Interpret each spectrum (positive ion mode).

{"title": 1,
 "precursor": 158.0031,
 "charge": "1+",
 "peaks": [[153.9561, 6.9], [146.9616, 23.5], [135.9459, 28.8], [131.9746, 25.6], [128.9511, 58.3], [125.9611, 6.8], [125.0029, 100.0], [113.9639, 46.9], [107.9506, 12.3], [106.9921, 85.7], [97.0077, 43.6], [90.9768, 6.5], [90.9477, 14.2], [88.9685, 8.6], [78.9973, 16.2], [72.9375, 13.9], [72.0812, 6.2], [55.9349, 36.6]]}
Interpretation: Not annotated. RT 2.8 min.

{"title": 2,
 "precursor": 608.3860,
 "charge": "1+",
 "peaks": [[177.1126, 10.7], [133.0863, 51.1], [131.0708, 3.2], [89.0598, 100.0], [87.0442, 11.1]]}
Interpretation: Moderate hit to HO-PEG13-OH, OCCOCCOCCOCCOCCOCCOCCOCCOCCOCCOCCOCCOCCO; C26H54O14 as [M+NH4]+. The formula is firmer than the structure. RT 2.8 min.
Fragment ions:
  177.1126: C8H17O4+
  133.0863: C6H13O3+
  89.0598: C4H9O2+
  87.0442: C4H7O2+

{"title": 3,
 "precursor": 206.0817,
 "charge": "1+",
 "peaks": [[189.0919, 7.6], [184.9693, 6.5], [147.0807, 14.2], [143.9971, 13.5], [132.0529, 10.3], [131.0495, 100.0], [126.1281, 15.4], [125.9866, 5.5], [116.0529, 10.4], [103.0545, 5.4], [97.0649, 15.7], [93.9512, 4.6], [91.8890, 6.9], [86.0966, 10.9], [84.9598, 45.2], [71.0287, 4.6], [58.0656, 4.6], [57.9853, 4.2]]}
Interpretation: Composition C11H12NO3+; not identified further. Confidence 0.93. RT 3.0 min.
Fragment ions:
  147.0807: C10H11O+ (CHNO2 lost)
  131.0495: C9H7O+ (C2H5NO2 lost)
  103.0545: C8H7+
  97.0649: C6H9O+
  58.0656: C3H8N+

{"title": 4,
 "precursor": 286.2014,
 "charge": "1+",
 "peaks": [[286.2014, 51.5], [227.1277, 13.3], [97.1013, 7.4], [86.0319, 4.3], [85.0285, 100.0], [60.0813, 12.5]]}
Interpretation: Composition C15H28NO4+; not identified further. Confidence 1.00. RT 3.1 min.
Fragment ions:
  286.2014: C15H28NO4+ precursor
  227.1277: C12H19O4+ (C3H9N lost)
  97.1013: C7H13+
  85.0285: C4H5O2+
  60.0813: C3H10N+

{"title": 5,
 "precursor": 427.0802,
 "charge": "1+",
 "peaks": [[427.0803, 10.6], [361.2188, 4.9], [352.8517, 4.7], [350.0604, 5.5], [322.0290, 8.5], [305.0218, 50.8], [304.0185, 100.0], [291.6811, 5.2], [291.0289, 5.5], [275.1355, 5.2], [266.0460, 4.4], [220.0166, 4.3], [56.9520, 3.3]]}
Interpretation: No annotation. RT 3.1 min.

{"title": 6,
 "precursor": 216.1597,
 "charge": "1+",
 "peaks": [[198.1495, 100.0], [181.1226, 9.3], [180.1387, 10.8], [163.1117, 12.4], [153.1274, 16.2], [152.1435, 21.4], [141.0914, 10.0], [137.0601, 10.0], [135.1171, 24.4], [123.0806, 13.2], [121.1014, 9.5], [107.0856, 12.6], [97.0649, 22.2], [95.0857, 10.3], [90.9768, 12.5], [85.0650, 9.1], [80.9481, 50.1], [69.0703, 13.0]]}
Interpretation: Composition C11H22NO3+; not identified further. Confidence 1.00. RT 3.2 min.
Fragment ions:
  198.1495: C11H20NO2+ (H2O lost)
  181.1226: C11H17O2+ (H2O + NH3 lost)
  180.1387: C11H18NO+ (2 H2O lost)
  163.1117: C11H15O+ (2 H2O + NH3 lost)
  153.1274: C10H17O+ (CH5NO2 lost)
  152.1435: C10H18N+ (CH2O2 + H2O lost)
  141.0914: C8H13O2+ (C3H9NO lost)
  135.1171: C10H15+ (CH7NO3 lost)
  123.0806: C8H11O+ (C3H11NO2 lost)
  121.1014: C9H13+ (C2H9NO3 lost)
  107.0856: C8H11+
  97.0649: C6H9O+
  95.0857: C7H11+
  85.0650: C5H9O+
  69.0703: C5H9+

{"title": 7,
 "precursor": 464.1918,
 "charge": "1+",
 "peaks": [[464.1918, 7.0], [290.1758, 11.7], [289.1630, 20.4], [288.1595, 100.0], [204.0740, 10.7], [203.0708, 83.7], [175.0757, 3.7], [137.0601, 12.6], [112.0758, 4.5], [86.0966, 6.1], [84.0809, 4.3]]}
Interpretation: Likely formula C23H29NO9 ([M+H]+, ion C23H30NO9+). Confidence 0.97. RT 3.3 min.
Fragment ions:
  464.1918: C23H30NO9+ precursor
  290.1758: C17H24NO3+
  288.1595: C17H22NO3+
  203.0708: C12H11O3+
  137.0601: C8H9O2+
  112.0758: C6H10NO+
  86.0966: C5H12N+
  84.0809: C5H10N+
Chance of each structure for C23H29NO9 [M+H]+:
  COc1cc(C=CC=CC(=O)N2CCCCC2)ccc1OC1OC(C(=O)O)C(O)C(O)C1O (in silico) (21%)
  COc1ccc(C=CC=CC(=O)N2CCCCC2)cc1OC1OC(C(=O)O)C(O)C(O)C1O (in silico) (3%)
  not listed (76%)

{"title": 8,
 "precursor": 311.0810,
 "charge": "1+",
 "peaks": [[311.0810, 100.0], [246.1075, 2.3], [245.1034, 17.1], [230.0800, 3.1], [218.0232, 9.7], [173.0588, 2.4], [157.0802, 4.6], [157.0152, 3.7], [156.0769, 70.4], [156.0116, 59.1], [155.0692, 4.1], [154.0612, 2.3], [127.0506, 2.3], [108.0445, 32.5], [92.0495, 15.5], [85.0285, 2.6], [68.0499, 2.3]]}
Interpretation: [M+H]+, C12H14N4O4S, COc1cc(NS(=O)(=O)c2ccc(N)cc2)nc(OC)n1, Sulfadimethoxine [level 2] Ambiguous: Sulfadoxine (COc1ncnc(NS(=O)(=O)c2ccc(N)cc2)c1OC) fits too. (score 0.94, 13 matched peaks). RT 3.4 min.
Fragment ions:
  311.0810: C12H15N4O4S+ precursor
  245.1034: C12H13N4O2+ (H2O2S lost)
  218.0232: C6H8N3O4S+ (C6H7N lost)
  156.0769: C6H10N3O2+
  156.0116: C6H6NO2S+
  154.0612: C6H8N3O2+
  127.0506: C5H7N2O2+
  108.0445: C6H6NO+
  92.0495: C6H6N+

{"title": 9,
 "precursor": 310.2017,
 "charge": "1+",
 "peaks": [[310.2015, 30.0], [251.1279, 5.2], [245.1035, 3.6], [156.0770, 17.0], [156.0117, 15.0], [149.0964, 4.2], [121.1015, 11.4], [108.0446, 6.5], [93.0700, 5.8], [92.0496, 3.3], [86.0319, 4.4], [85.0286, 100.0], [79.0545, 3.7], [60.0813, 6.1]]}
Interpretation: CAR 10:3, C17H27NO4, [M+H]+; acylcarnitine by its class-specific fragments. The chain is known only by its carbons and double bonds. RT 3.4 min.
Fragment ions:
  310.2015: C17H28NO4+ precursor
  251.1279: C14H19O4+ (C3H9N lost)
  149.0964: C10H13O+
  121.1015: C9H13+
  108.0446: C6H6NO+
  93.0700: C7H9+
  85.0286: C4H5O2+
  60.0813: C3H10N+

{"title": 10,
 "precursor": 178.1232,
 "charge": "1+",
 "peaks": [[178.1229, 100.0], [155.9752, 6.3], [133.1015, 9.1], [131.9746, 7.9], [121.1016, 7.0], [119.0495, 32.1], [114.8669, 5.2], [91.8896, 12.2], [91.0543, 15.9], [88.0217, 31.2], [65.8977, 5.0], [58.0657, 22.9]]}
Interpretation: Composition C11H16NO+; not identified further. Confidence 0.99. RT 3.5 min.
Fragment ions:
  178.1229: C11H16NO+ precursor
  133.1015: C10H13+ (CH3NO lost)
  121.1016: C9H13+ (C2H3NO lost)
  119.0495: C8H7O+ (C3H9N lost)
  91.0543: C7H7+ (C4H9NO lost)
  58.0657: C3H8N+
Chance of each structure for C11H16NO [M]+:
  (2-formylphenyl)methyl-trimethylazanium, C[N+](C)(C)Cc1ccccc1C=O (19%)
  [(E)-2-(4-hydroxyphenyl)ethenyl]-trimethylazanium, C[N+](C)(C)C=Cc1ccc(O)cc1 (9%)
  (3-formylphenyl)methyl-trimethylazanium, C[N+](C)(C)Cc1cccc(C=O)c1 (5%)
  trimethyl(phenacyl)azanium, C[N+](C)(C)CC(=O)c1ccccc1 (4%)
  not listed (63%)

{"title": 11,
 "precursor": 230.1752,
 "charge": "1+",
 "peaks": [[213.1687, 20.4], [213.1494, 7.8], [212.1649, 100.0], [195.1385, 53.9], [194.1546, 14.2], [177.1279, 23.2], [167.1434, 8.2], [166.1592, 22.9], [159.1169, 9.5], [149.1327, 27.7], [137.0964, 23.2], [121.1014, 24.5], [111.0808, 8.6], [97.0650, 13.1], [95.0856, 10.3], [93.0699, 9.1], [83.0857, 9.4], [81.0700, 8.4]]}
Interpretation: Composition C12H24NO3+; not identified further. Confidence 1.00. RT 3.5 min.
Fragment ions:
  213.1494: C12H21O3+ (NH3 lost)
  212.1649: C12H22NO2+ (H2O lost)
  195.1385: C12H19O2+ (H2O + NH3 lost)
  194.1546: C12H20NO+ (2 H2O lost)
  177.1279: C12H17O+ (2 H2O + NH3 lost)
  167.1434: C11H19O+ (CH5NO2 lost)
  166.1592: C11H20N+ (CH2O2 + H2O lost)
  159.1169: C12H15+ (H9NO3 lost)
  149.1327: C11H17+ (CH7NO3 lost)
  137.0964: C9H13O+ (C3H11NO2 lost)
  121.1014: C9H13+
  111.0808: C7H11O+
  97.0650: C6H9O+
  95.0856: C7H11+
  93.0699: C7H9+
  83.0857: C6H11+
  81.0700: C6H9+

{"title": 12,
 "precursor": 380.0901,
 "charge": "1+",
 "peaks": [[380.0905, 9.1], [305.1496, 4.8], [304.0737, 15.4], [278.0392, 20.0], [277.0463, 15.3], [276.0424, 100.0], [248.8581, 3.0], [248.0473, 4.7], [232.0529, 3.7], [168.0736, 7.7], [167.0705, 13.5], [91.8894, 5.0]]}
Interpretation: Unassigned. RT 3.5 min.

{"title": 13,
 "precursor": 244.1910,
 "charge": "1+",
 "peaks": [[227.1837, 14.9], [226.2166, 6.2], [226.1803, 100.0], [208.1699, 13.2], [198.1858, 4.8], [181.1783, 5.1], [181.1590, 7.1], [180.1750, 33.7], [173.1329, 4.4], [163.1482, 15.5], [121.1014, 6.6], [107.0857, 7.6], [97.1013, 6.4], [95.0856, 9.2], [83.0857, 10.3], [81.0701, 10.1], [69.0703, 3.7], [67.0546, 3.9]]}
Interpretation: Likely formula C13H25NO3 ([M+H]+, ion C13H26NO3+). Confidence 0.98. RT 3.8 min.
Fragment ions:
  226.1803: C13H24NO2+ (H2O lost)
  208.1699: C13H22NO+ (2 H2O lost)
  198.1858: C12H24NO+ (CH2O2 lost)
  181.1590: C12H21O+ (CH5NO2 lost)
  180.1750: C12H22N+ (CH2O2 + H2O lost)
  173.1329: C13H17+ (H9NO3 lost)
  163.1482: C12H19+ (CH7NO3 lost)
  121.1014: C9H13+
  107.0857: C8H11+
  97.1013: C7H13+
  95.0856: C7H11+
  83.0857: C6H11+
  81.0701: C6H9+
Chance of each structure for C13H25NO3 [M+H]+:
  13-amino-13-oxotridecanoic acid, NC(=O)CCCCCCCCCCCC(=O)O (in silico) (21%)
  not listed (79%)

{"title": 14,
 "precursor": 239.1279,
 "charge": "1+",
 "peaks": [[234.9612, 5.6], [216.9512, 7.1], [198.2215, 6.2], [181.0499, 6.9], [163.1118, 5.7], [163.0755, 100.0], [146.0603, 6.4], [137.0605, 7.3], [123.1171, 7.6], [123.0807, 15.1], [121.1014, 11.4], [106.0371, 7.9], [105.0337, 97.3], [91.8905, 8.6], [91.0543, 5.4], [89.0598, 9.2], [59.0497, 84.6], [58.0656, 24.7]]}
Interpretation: Likely formula C13H18O4 ([M+H]+, ion C13H19O4+). Confidence 0.94. RT 3.9 min.
Fragment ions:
  181.0499: C9H9O4+ (C4H10 lost)
  163.1118: C11H15O+ (C2H4O3 lost)
  163.0755: C10H11O2+ (C3H8O2 lost)
  137.0605: C8H9O2+
  123.1171: C9H15+
  123.0807: C8H11O+
  121.1014: C9H13+
  105.0337: C7H5O+
  91.0543: C7H7+
  89.0598: C4H9O2+
  59.0497: C3H7O+
Chance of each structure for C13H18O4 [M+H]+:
  2-[2-(2-methoxyethoxy)ethoxy]-1-phenylethanone, COCCOCCOCC(=O)c1ccccc1 (14%)
  1-(2-hydroxypropoxy)propan-2-yl benzoate, CC(O)COCC(C)OC(=O)c1ccccc1 (9%)
  not listed (77%)

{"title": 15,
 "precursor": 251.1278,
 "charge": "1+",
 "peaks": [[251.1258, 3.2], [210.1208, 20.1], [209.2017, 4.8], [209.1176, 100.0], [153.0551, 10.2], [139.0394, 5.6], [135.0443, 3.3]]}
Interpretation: Composition C14H19O4+; not identified further. Confidence 1.00. RT 3.9 min.
Fragment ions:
  251.1258: C14H19O4+ precursor
  209.1176: C12H17O3+ (C2H2O lost)
  153.0551: C8H9O3+ (C6H10O lost)
  139.0394: C7H7O3+
Chance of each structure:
  CCCCCc1oc(CCC(=O)O)c(C(=O)O)c1C as [M+H-H2O]+ (12%)
  (7-methoxy-2,2-dimethyl-3,4-dihydrochromen-6-yl) acetate, COc1cc2c(cc1OC(C)=O)CCC(C)(C)O2 as [M+H]+ (10%)
  not listed (78%)

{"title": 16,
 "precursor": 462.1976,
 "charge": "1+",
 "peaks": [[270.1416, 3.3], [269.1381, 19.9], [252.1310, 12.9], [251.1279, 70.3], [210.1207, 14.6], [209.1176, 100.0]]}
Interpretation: Likely formula C20H28O11 ([M+NH4]+, ion C20H32NO11+). Confidence 0.98. RT 3.9 min.
Fragment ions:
  269.1381: C14H21O5+
  251.1279: C14H19O4+
  209.1176: C12H17O3+

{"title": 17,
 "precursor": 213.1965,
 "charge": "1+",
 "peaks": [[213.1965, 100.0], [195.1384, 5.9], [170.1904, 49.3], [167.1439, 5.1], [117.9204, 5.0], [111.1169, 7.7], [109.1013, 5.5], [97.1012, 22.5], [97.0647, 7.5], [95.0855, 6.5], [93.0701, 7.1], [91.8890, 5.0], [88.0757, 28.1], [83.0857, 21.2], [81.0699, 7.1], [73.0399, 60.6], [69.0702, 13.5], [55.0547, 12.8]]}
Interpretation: Likely formula C12H24N2O ([M+H]+, ion C12H25N2O+). Confidence 0.92. RT 3.9 min.
Fragment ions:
  213.1965: C12H25N2O+ precursor
  170.1904: C11H24N+ (HNCO lost)
  167.1439: C11H19O+ (CH6N2 lost)
  111.1169: C8H15+
  109.1013: C8H13+
  97.1012: C7H13+
  97.0647: C6H9O+
  95.0855: C7H11+
  93.0701: C7H9+
  88.0757: C4H10NO+
  83.0857: C6H11+
  81.0699: C6H9+
  73.0399: C2H5N2O+
  69.0702: C5H9+
  55.0547: C4H7+
Chance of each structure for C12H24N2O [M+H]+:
  C=CCCCCCCCCCNC(N)=O (in silico) (20%)
  5-nonyl-4,5-dihydro-1,3-oxazol-2-amine, CCCCCCCCCC1CN=C(N)O1 (5%)
  not listed (75%)

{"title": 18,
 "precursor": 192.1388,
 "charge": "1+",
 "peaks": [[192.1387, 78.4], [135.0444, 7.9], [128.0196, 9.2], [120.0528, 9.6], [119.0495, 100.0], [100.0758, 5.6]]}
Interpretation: Composition C12H18NO+; not identified further. Class: Benzene and substituted derivatives. Confidence 1.00. RT 4.0 min.
Fragment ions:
  192.1387: C12H18NO+ precursor
  119.0495: C8H7O+ (C4H11N lost)
  100.0758: C5H10NO+ (C7H8 lost)

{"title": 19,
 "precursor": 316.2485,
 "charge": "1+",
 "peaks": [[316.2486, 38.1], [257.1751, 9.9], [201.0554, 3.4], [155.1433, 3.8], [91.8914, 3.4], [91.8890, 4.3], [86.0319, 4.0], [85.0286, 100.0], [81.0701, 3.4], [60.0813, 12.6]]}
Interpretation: C17H33NO4, seen as [M+H]+: CAR 10:0. Branching and the place of the chain on the backbone are not determined. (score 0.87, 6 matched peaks). RT 4.0 min.
Fragment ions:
  316.2486: C17H34NO4+ precursor
  257.1751: C14H25O4+ (C3H9N lost)
  155.1433: C10H19O+
  85.0286: C4H5O2+
  81.0701: C6H9+
  60.0813: C3H10N+

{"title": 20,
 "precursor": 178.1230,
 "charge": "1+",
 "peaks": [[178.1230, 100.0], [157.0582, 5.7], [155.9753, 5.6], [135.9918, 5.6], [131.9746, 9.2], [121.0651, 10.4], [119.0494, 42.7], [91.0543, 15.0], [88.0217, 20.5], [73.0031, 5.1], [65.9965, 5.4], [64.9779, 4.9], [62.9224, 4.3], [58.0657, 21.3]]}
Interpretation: Composition C11H16NO+; not identified further. Confidence 1.00. RT 4.1 min.
Fragment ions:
  178.1230: C11H16NO+ precursor
  121.0651: C8H9O+ (C3H7N lost)
  119.0494: C8H7O+ (C3H9N lost)
  91.0543: C7H7+ (C4H9NO lost)
  58.0657: C3H8N+
Chance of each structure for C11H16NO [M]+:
  trimethyl(phenacyl)azanium, C[N+](C)(C)CC(=O)c1ccccc1 (23%)
  (3-formylphenyl)methyl-trimethylazanium, C[N+](C)(C)Cc1cccc(C=O)c1 (18%)
  (2-formylphenyl)methyl-trimethylazanium, C[N+](C)(C)Cc1ccccc1C=O (17%)
  (4-formylphenyl)methyl-trimethylazanium, C[N+](C)(C)Cc1ccc(C=O)cc1 (4%)
  not listed (38%)

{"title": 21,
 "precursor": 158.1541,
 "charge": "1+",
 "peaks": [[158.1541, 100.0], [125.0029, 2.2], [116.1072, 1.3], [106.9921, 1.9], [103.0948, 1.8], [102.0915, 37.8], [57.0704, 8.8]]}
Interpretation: Likely formula C9H19NO ([M+H]+, ion C9H20NO+). Confidence 0.96. RT 4.1 min.
Fragment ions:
  158.1541: C9H20NO+ precursor
  102.0915: C5H12NO+ (C4H8 lost)
  57.0704: C4H9+

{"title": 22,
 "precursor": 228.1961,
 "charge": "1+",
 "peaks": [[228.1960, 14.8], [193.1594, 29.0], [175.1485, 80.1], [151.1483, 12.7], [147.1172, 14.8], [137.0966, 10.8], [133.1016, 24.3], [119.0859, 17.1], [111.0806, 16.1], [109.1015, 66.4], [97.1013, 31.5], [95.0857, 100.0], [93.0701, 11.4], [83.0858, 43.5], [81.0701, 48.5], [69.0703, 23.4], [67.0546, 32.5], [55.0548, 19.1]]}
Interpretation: Composition C13H26NO2+; not identified further. Confidence 1.00. RT 4.2 min.
Fragment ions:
  228.1960: C13H26NO2+ precursor
  193.1594: C13H21O+ (H2O + NH3 lost)
  175.1485: C13H19+ (2 H2O + NH3 lost)
  151.1483: C11H19+ (C2H7NO2 lost)
  147.1172: C11H15+ (C2H11NO2 lost)
  133.1016: C10H13+ (C3H13NO2 lost)
  119.0859: C9H11+
  111.0806: C7H11O+
  109.1015: C8H13+
  97.1013: C7H13+
  95.0857: C7H11+
  93.0701: C7H9+
  83.0858: C6H11+
  81.0701: C6H9+
  69.0703: C5H9+
  67.0546: C5H7+
  55.0548: C4H7+

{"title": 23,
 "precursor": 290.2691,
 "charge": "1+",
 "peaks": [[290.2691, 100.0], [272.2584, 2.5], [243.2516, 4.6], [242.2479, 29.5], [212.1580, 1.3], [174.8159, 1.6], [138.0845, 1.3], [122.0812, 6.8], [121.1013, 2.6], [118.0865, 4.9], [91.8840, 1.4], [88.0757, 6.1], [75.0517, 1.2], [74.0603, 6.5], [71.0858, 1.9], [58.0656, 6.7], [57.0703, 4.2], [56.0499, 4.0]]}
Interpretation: Composition C16H36NO3+; not identified further. Confidence 0.99. RT 4.3 min.
Fragment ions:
  290.2691: C16H36NO3+ precursor
  272.2584: C16H34NO2+ (H2O lost)
  242.2479: C15H32NO+ (CH4O2 lost)
  122.0812: C4H12NO3+
  121.1013: C9H13+
  118.0865: C5H12NO2+
  88.0757: C4H10NO+
  74.0603: C3H8NO+
  71.0858: C5H11+
  58.0656: C3H8N+
  57.0703: C4H9+
  56.0499: C3H6N+

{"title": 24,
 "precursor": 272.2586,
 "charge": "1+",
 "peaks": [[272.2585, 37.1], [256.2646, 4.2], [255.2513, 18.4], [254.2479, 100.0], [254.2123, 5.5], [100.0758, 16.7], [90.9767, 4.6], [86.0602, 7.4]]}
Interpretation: Likely formula C16H33NO2 ([M+H]+, ion C16H34NO2+). Confidence 0.80. RT 4.3 min.
Fragment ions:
  272.2585: C16H34NO2+ precursor
  254.2479: C16H32NO+ (H2O lost)
  100.0758: C5H10NO+
  86.0602: C4H8NO+
Chance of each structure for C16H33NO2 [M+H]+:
  CCCCCCCCCCCCN1CCOC(O)C1 (in silico) (11%)
  not listed (89%)

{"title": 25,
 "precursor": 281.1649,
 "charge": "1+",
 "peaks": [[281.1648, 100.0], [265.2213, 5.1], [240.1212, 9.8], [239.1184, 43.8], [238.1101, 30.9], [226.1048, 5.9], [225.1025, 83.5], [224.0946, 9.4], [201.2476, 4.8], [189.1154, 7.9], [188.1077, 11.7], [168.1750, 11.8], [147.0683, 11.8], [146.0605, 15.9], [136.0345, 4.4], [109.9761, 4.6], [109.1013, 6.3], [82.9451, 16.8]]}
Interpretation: Best ion formula, uncertain: C18H21N2O+. Confidence 0.73. RT 4.4 min.
Fragment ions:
  281.1648: C18H21N2O+ precursor
  239.1184: C15H15N2O+ (C3H6 lost)
  238.1101: C15H14N2O+•
  225.1025: C14H13N2O+ (C4H8 lost)
  224.0946: C14H12N2O+•
  188.1077: C12H14NO+ (C6H7N lost)
  147.0683: C9H9NO+•
  146.0605: C9H8NO+
  109.1013: C8H13+

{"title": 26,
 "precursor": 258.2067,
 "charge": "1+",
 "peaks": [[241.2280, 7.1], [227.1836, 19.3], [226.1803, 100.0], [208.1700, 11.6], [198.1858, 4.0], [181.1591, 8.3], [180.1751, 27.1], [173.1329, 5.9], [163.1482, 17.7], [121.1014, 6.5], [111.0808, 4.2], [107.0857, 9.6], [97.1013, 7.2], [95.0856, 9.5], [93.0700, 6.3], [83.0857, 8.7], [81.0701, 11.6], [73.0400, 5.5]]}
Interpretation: Likely formula C14H27NO3 ([M+H]+, ion C14H28NO3+). Confidence 0.96. RT 4.4 min.
Fragment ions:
  226.1803: C13H24NO2+ (CH4O lost)
  208.1700: C13H22NO+ (CH6O2 lost)
  181.1591: C12H21O+ (C2H7NO2 lost)
  180.1751: C12H22N+ (C2H6O3 lost)
  173.1329: C13H17+ (CH11NO3 lost)
  163.1482: C12H19+ (C2H9NO3 lost)
  121.1014: C9H13+
  111.0808: C7H11O+
  107.0857: C8H11+
  97.1013: C7H13+
  95.0856: C7H11+
  93.0700: C7H9+
  83.0857: C6H11+
  81.0701: C6H9+
Chance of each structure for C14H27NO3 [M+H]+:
  COC(=O)CCCCCCCCCCCC(N)=O (in silico) (9%)
  14-amino-14-oxotetradecanoic acid, NC(=O)CCCCCCCCCCCCC(=O)O (in silico) (3%)
  not listed (88%)

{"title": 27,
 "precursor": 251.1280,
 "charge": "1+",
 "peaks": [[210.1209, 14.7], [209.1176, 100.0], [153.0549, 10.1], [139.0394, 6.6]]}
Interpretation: Composition C14H19O4+; not identified further. Confidence 1.00. RT 4.5 min.
Fragment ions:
  209.1176: C12H17O3+ (C2H2O lost)
  153.0549: C8H9O3+ (C6H10O lost)
  139.0394: C7H7O3+
Chance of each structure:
  CCCCCc1oc(CCC(=O)O)c(C(=O)O)c1C as [M+H-H2O]+ (12%)
  (7-methoxy-2,2-dimethyl-3,4-dihydrochromen-6-yl) acetate, COc1cc2c(cc1OC(C)=O)CCC(C)(C)O2 as [M+H]+ (10%)
  not listed (78%)

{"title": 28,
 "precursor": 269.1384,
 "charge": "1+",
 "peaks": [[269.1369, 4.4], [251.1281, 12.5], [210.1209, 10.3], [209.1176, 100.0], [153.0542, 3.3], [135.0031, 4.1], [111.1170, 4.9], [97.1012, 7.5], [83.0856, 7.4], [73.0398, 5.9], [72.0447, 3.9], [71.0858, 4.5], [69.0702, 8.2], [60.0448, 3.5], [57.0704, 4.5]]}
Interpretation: Likely formula C14H20O5 ([M+H]+, ion C14H21O5+). Confidence 0.92. RT 4.5 min.
Fragment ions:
  269.1369: C14H21O5+ precursor
  251.1281: C14H19O4+ (H2O lost)
  209.1176: C12H17O3+ (C2H4O2 lost)
  111.1170: C8H15+
  97.1012: C7H13+
  83.0856: C6H11+
  71.0858: C5H11+
  69.0702: C5H9+
  57.0704: C4H9+
Chance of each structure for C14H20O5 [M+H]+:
  CCCCCc1oc(CCC(=O)O)c(C(=O)O)c1C (47%)
  not listed (53%)

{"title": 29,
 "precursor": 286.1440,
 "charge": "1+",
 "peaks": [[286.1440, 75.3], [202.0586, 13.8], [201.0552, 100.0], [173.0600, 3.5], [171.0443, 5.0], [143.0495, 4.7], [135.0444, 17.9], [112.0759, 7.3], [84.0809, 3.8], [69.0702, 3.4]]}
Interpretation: Neutral formula C17H19NO3 ([M+H]+); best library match Piperine, SMILES O=C(C=CC=Cc1ccc2c(c1)OCO2)N1CCCCC1. RT 4.6 min.
Fragment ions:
  286.1440: C17H20NO3+ precursor
  201.0552: C12H9O3+ from *C(=O)C=CC=Cc1ccc2c(c1)OCO2
  173.0600: C11H9O2+ from *C=CC=Cc1ccc2c(c1)OCO2
  171.0443: C11H7O2+
  143.0495: C10H7O+
  135.0444: C8H7O2+
  112.0759: C6H10NO+ from *C(=O)N1CCCCC1
  84.0809: C5H10N+ tetrahydropyridinium (piperidine type)
  69.0702: C5H9+

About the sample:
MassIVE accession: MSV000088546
